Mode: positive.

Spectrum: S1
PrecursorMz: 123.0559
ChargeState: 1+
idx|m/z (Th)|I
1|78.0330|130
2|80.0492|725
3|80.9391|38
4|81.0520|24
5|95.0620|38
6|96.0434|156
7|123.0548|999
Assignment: C6H6N2O, seen as [M+H]+; assigned to Nicotinamide, NC(=O)c1cccnc1. Class: Pyridines and derivatives. Eluted at 294 s.
Structure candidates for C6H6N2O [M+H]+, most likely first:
- Nicotinamide, NC(=O)c1cccnc1 0.91
- none of these 0.09

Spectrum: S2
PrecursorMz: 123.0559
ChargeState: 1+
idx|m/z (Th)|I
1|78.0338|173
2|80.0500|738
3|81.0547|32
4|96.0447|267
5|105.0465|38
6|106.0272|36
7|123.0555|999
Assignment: C6H6N2O, seen as [M+H]+; assigned to Nicotinamide, NC(=O)c1cccnc1. Class: Pyridines and derivatives. Eluted at 295 s.
Structure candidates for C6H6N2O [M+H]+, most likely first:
- Nicotinamide, NC(=O)c1cccnc1 0.91
- none of these 0.09

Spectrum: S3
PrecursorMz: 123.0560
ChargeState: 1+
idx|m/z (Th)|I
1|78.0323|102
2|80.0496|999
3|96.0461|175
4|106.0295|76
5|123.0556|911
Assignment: C6H6N2O, seen as [M+H]+; assigned to Nicotinamide, NC(=O)c1cccnc1. Class: Pyridines and derivatives. Eluted at 297 s.
Structure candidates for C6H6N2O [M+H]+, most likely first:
- Nicotinamide, NC(=O)c1cccnc1 0.90
- none of these 0.10

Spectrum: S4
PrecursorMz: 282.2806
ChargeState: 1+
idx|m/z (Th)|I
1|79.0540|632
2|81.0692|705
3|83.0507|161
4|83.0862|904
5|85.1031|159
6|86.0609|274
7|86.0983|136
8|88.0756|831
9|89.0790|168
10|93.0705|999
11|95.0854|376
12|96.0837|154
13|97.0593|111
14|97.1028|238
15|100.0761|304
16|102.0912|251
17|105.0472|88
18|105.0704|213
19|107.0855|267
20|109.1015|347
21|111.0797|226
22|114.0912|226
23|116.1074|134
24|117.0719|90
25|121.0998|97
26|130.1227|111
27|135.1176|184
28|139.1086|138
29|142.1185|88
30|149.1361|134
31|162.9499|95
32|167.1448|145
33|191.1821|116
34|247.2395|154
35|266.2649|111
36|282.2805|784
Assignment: C18H36NO+; most likely C18H35NO as [M+H]+. No structure assigned. Eluted at 314 s.

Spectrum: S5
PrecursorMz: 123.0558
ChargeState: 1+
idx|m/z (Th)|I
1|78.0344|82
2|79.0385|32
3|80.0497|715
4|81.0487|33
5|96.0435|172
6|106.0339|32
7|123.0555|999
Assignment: C6H6N2O, seen as [M+H]+; assigned to Nicotinamide, NC(=O)c1cccnc1. Class: Pyridines and derivatives. Eluted at 318 s.
Structure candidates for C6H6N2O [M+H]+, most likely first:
- Nicotinamide, NC(=O)c1cccnc1 0.90
- none of these 0.10

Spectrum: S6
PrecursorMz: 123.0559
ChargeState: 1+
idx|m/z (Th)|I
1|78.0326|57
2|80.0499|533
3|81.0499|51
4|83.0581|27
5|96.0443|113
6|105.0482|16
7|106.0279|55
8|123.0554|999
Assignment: C6H6N2O, seen as [M+H]+; assigned to Nicotinamide, NC(=O)c1cccnc1. Class: Pyridines and derivatives. Eluted at 326 s.
Structure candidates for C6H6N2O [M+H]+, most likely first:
- Nicotinamide, NC(=O)c1cccnc1 0.90
- none of these 0.10

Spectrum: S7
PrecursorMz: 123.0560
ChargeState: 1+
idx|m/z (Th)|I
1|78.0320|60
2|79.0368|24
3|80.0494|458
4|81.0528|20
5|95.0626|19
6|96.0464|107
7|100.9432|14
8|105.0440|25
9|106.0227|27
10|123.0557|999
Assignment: C6H6N2O, seen as [M+H]+. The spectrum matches Nicotinamide, c1ccc(C(N)=O)cn1 (MSI level 2). Could also be Isonicotinamide (NC(=O)c1ccncc1). Class: Pyridines and derivatives. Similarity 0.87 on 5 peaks. Eluted at 330 s.

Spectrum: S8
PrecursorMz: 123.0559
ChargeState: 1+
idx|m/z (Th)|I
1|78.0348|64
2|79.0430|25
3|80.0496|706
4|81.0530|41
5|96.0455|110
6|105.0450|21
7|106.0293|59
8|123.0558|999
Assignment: C6H6N2O, seen as [M+H]+; assigned to Nicotinamide, NC(=O)c1cccnc1. Class: Pyridines and derivatives. Eluted at 345 s.
Structure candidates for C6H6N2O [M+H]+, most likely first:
- Nicotinamide, NC(=O)c1cccnc1 0.90
- none of these 0.10

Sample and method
Organism or sample type: Mus musculus
MS platform: maXis
This injection: material: footpad tissue
Project: Molecular changes associated with cutaneous leishmaniasis
MassIVE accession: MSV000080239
